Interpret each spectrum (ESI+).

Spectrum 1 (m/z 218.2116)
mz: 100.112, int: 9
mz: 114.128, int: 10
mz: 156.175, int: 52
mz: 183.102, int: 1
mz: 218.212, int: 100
Peaks explained: 156.175 C10H22N+, 114.128 C7H16N+, 100.112 C6H14N+. The ion is C12H28NO2+. (p = 0.96). RT = 3.6 min

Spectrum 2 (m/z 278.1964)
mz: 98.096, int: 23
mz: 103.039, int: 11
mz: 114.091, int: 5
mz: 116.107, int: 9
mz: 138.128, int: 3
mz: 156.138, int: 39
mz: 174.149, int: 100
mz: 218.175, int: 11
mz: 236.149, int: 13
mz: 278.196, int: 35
Fragment formulas: 236.149 C10H22NO5+, 218.175 C11H24NO3+, 174.149 C9H20NO2+, 156.138 C9H18NO+, 103.039 C4H7O3+, 98.096 C6H12N+. The ion is C13H28NO5+. (p = 0.97). RT = 3.5 min

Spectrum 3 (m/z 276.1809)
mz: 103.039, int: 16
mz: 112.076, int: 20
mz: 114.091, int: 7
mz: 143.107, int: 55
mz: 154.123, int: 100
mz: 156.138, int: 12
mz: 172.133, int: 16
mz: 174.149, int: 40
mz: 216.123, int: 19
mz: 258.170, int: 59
Main product ions: 258.170 C13H24NO4+, 154.123 C9H16NO+. Tentative composition C13H26NO5+. (p = 0.79). RT = 3.6 min

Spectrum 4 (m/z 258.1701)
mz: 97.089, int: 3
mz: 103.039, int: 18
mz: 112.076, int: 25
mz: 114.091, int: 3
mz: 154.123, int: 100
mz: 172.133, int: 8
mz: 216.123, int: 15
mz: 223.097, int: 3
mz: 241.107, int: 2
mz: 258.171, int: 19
The ion is C13H24NO4+. (p = 0.95). RT = 3.4 min

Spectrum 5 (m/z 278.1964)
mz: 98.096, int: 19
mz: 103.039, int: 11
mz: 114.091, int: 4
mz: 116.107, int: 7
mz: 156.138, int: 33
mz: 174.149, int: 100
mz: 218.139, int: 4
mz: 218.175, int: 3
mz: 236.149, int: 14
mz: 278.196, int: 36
The ion is C13H28NO5+. (p = 0.97). RT = 3.3 min

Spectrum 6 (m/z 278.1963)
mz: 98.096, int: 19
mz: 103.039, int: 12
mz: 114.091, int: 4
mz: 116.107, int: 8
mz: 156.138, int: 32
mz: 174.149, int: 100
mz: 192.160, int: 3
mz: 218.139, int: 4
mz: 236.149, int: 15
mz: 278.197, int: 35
The ion is C13H28NO5+. Class: Carboxylic acids and derivatives. (p = 0.97). RT = 3.2 min

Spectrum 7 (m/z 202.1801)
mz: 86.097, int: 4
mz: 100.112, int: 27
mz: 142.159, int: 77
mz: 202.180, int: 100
C11H24NO2+; most likely C11H23NO2 as [M+H]+. No structure assigned. (p = 0.98). RT = 3.4 min

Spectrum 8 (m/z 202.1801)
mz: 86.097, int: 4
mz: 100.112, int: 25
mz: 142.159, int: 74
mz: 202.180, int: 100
Main product ions: 142.159 C9H20N+, 100.112 C6H14N+, 86.097 C5H12N+. C11H24NO2+; most likely C11H23NO2 as [M+H]+. No structure assigned. (p = 0.98). RT = 3.6 min

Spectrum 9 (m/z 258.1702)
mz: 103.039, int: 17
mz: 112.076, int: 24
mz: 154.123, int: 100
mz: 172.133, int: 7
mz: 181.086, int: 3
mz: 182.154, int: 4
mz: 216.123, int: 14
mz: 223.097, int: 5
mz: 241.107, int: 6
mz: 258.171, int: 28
The ion is C13H24NO4+. (p = 0.95). RT = 3.5 min

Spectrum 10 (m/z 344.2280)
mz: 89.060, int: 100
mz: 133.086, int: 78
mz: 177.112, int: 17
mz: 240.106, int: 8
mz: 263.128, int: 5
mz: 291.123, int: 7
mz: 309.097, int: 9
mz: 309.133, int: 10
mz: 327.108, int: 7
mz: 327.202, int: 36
[M+NH4]+ of C14H30O8: heptaethylene glycol, OCCOCCOCCOCCOCCOCCOCCO, or an isomer much like it. (p = 0.90). RT = 3.4 min.
Possible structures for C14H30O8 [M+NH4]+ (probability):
  heptaethylene glycol, OCCOCCOCCOCCOCCOCCOCCO, p=0.15
  something else, p=0.85

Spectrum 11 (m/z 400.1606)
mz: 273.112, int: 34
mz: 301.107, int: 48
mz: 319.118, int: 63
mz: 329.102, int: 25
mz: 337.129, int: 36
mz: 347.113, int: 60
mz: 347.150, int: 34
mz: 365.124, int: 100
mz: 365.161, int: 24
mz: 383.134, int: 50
Fragment formulas: 383.134 C18H23O9+, 365.124 C18H21O8+, 347.113 C18H19O7+, 319.118 C17H19O6+. C18H26NO9+; most likely C18H22O9 as [M+NH4]+. No structure assigned. (p = 0.97). RT = 3.5 min

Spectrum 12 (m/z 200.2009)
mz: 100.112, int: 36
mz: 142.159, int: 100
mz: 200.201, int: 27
C12H26NO+; most likely C12H25NO as [M+H]+. No structure assigned. (p = 0.97). RT = 3.6 min.
Possible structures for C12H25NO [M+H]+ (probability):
  4-(dibutylamino)butan-2-one, CCCCN(CCCC)CCC(C)=O, p=0.11
  something else, p=0.89

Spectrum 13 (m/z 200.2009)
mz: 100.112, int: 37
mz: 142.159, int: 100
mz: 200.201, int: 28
C12H26NO+; most likely C12H25NO as [M+H]+. No structure assigned. (p = 0.97). RT = 3.5 min.
Possible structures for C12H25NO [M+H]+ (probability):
  4-(dibutylamino)butan-2-one, CCCCN(CCCC)CCC(C)=O, p=0.11
  something else, p=0.89

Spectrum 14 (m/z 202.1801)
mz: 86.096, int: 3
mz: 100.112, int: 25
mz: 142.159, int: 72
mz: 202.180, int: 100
C11H24NO2+; most likely C11H23NO2 as [M+H]+. No structure assigned. (p = 0.98). RT = 3.3 min

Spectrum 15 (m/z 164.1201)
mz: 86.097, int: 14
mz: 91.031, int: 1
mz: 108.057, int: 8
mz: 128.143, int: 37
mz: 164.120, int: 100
C8H19ClN+; most likely C8H18ClN as [M+H]+. No structure assigned. (p = 0.99). RT = 3.4 min.
Possible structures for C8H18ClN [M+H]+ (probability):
  N-butyl-3-chlorobutan-1-amine, CCCCNCCC(C)Cl, p=0.14
  N-butyl-2-chlorobutan-1-amine, CCCCNCC(Cl)CC, p=0.04
  something else, p=0.82

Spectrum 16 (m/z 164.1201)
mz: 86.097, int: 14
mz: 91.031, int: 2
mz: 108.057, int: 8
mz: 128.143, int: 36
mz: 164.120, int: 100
C8H19ClN+; most likely C8H18ClN as [M+H]+. No structure assigned. (p = 0.99). RT = 3.3 min.
Possible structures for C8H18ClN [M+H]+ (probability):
  N-butyl-3-chlorobutan-1-amine, CCCCNCCC(C)Cl, p=0.14
  N-butyl-2-chlorobutan-1-amine, CCCCNCC(Cl)CC, p=0.04
  something else, p=0.82

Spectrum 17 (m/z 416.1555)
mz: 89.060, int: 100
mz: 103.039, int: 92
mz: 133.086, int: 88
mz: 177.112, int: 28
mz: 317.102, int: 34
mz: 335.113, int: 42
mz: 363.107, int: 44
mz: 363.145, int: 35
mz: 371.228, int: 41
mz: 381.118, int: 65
Main product ions: 103.039 C4H7O3+, 89.060 C4H9O2+. C18H26NO10+; most likely C18H22O10 as [M+NH4]+. No structure assigned. (p = 0.97). RT = 3.6 min

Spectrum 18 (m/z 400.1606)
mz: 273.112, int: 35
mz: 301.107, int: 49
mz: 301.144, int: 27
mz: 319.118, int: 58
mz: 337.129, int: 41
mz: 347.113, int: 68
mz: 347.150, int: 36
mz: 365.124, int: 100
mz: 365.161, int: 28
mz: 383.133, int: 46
Peaks explained: 365.124 C18H21O8+, 347.113 C18H19O7+, 319.118 C17H19O6+. C18H26NO9+; most likely C18H22O9 as [M+NH4]+. No structure assigned. (p = 0.98). RT = 3.7 min

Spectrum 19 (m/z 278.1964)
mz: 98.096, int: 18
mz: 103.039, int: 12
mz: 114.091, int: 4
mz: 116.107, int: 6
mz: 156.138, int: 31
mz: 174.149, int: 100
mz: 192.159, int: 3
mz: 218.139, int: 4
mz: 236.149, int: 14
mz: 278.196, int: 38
Peaks explained: 174.149 C9H20NO2+, 156.138 C9H18NO+, 98.096 C6H12N+. The ion is C13H28NO5+. Class: Carboxylic acids and derivatives. (p = 0.97). RT = 3.4 min

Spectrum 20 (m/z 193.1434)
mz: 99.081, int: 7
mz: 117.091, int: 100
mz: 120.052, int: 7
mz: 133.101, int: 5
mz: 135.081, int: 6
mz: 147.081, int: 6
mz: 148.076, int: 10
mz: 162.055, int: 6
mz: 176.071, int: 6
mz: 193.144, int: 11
C9H21O4+; most likely C9H20O4 as [M+H]+. No structure assigned. Class: Organooxygen compounds. (p = 0.96). RT = 3.3 min

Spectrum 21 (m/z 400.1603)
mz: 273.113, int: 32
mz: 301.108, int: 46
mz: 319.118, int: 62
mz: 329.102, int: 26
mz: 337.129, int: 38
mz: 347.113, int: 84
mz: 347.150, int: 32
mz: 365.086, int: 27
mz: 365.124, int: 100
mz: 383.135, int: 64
C18H26NO9+; most likely C18H22O9 as [M+NH4]+. No structure assigned. (p = 0.98). RT = 3.3 min

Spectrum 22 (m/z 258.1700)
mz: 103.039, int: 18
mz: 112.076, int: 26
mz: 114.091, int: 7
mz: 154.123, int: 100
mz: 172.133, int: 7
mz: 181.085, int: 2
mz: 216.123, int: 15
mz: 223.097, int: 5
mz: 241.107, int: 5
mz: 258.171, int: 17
Fragments: 154.123 C9H16NO+, 112.076 C6H10NO+. The ion is C13H24NO4+. (p = 0.95). RT = 3.3 min

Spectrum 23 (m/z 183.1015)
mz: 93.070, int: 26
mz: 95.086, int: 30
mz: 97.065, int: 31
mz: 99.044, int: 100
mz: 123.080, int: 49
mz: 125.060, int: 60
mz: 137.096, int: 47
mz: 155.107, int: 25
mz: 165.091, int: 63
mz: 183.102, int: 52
The ion is C10H15O3+. (p = 1.00). RT = 3.3 min

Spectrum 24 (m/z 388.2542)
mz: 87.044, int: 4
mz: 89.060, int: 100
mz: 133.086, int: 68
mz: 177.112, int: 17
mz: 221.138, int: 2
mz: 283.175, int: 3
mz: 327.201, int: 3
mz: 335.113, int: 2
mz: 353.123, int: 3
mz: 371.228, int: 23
C16H34O9, seen as [M+NH4]+; assigned to Octaethylene glycol, OCCOCCOCCOCCOCCOCCOCCOCCO. (p = 0.91). RT = 3.5 min.
Possible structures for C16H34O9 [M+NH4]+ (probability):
  Octaethylene glycol, OCCOCCOCCOCCOCCOCCOCCOCCO, p=0.91
  something else, p=0.09

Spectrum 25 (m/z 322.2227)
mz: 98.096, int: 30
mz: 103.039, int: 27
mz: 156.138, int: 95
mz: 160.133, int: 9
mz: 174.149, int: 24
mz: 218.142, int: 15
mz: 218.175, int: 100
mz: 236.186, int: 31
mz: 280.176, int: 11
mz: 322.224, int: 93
The ion is C15H32NO6+. (p = 0.96). RT = 3.5 min

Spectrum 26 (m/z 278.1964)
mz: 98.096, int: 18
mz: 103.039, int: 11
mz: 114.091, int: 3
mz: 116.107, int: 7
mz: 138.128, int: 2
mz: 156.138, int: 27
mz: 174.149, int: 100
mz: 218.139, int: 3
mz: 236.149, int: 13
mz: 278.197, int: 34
The ion is C13H28NO5+. (p = 0.97). RT = 3.6 min

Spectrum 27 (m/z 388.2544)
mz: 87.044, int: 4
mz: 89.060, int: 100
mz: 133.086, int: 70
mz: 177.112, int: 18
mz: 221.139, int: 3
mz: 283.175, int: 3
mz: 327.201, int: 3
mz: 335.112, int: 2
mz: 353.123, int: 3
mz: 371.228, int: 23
Peaks explained: 371.228 C16H35O9+, 177.112 C8H17O4+, 133.086 C6H13O3+, 89.060 C4H9O2+. C16H34O9, seen as [M+NH4]+; assigned to Octaethylene glycol, OCCOCCOCCOCCOCCOCCOCCOCCO. (p = 0.91). RT = 3.6 min.
Possible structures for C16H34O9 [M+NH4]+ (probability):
  Octaethylene glycol, OCCOCCOCCOCCOCCOCCOCCOCCO, p=0.91
  something else, p=0.09

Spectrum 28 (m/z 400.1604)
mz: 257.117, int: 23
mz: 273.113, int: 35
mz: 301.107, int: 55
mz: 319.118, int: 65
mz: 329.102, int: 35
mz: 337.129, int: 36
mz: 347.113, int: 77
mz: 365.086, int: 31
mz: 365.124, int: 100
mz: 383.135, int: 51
The ion is C18H26NO9+. (p = 1.00). RT = 3.2 min

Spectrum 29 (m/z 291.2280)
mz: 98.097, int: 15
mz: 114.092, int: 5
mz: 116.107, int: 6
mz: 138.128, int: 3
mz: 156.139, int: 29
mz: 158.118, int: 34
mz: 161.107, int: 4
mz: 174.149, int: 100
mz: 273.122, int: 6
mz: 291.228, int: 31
Peaks explained: 174.149 C9H20NO2+, 158.118 C8H16NO2+, 156.139 C9H18NO+, 116.107 C6H14NO+, 114.092 C6H12NO+, 98.097 C6H12N+. C14H31N2O4+; most likely C14H30N2O4 as [M+H]+. No structure assigned. (p = 0.97). RT = 3.6 min

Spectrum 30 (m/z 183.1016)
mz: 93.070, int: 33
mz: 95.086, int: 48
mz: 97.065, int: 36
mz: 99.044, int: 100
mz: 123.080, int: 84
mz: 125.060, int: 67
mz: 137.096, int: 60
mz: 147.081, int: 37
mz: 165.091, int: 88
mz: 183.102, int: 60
The ion is C10H15O3+. (p = 1.00). RT = 3.5 min

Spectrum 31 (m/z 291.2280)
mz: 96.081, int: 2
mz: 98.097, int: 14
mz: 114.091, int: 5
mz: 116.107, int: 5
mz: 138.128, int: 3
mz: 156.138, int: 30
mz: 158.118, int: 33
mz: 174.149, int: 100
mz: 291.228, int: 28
C14H31N2O4+; most likely C14H30N2O4 as [M+H]+. No structure assigned. (p = 0.97). RT = 3.7 min

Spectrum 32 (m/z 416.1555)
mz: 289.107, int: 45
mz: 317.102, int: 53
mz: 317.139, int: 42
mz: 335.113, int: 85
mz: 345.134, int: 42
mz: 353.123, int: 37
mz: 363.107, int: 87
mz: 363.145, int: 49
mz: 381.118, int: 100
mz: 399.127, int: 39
The ion is C18H26NO10+. (p = 1.00). RT = 3.3 min

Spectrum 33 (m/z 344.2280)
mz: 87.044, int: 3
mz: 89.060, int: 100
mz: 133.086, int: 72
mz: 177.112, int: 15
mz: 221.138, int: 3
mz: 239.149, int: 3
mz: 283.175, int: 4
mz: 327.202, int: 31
Assigned ions: 327.202 C14H31O8+, 177.112 C8H17O4+, 133.086 C6H13O3+, 89.060 C4H9O2+. C14H30O8, seen as [M+NH4]+; assigned to heptaethylene glycol, OCCOCCOCCOCCOCCOCCOCCO. (p = 0.96). RT = 3.3 min.
Possible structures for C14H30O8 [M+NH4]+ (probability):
  heptaethylene glycol, OCCOCCOCCOCCOCCOCCOCCO, p=0.96
  something else, p=0.04

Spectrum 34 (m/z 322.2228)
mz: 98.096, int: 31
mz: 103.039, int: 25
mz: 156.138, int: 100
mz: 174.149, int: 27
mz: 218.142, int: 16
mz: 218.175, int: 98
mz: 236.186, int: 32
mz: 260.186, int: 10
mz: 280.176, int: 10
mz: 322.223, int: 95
The ion is C15H32NO6+. (p = 0.96). RT = 3.7 min

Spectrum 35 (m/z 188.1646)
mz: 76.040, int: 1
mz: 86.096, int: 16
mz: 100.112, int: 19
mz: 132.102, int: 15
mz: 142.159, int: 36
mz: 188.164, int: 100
C10H22NO2+; most likely C10H21NO2 as [M+H]+. No structure assigned. Class: Carboxylic acids and derivatives. (p = 0.99). RT = 3.5 min.
Possible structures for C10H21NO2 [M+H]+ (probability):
  2-(dibutylamino)acetic acid, CCCCN(CCCC)CC(=O)O, p=0.36
  something else, p=0.64

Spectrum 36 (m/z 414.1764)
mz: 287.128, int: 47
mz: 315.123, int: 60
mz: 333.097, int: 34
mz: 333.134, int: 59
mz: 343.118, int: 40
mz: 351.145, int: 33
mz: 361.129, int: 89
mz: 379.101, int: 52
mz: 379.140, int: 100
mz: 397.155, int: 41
Fragments: 379.140 C19H23O8+, 361.129 C19H21O7+. C19H28NO9+; most likely C19H24O9 as [M+NH4]+. No structure assigned. (p = 0.98). RT = 3.7 min

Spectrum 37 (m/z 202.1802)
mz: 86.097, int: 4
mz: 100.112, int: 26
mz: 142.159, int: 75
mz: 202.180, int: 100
C11H24NO2+; most likely C11H23NO2 as [M+H]+. No structure assigned. (p = 0.98). RT = 3.5 min

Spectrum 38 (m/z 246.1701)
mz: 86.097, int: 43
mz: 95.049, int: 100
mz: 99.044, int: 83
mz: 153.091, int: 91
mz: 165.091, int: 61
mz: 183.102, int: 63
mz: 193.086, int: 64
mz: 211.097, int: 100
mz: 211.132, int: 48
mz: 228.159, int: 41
Main product ions: 211.132 C12H19O3+, 183.102 C10H15O3+, 165.091 C10H13O2+, 153.091 C9H13O2+, 99.044 C5H7O2+, 95.049 C6H7O+. The ion is C12H24NO4+. (p = 0.97). RT = 3.3 min

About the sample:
Source given for the study: environmental samples
Mass spectrometer: Q Exactive
Study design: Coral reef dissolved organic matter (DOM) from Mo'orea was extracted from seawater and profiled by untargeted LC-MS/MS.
Method: Q Exactive LC-MS/MS, PPL extract
Setting: coral reef, Mo'orea
Material: seawater DOM (PPL extract)
Title: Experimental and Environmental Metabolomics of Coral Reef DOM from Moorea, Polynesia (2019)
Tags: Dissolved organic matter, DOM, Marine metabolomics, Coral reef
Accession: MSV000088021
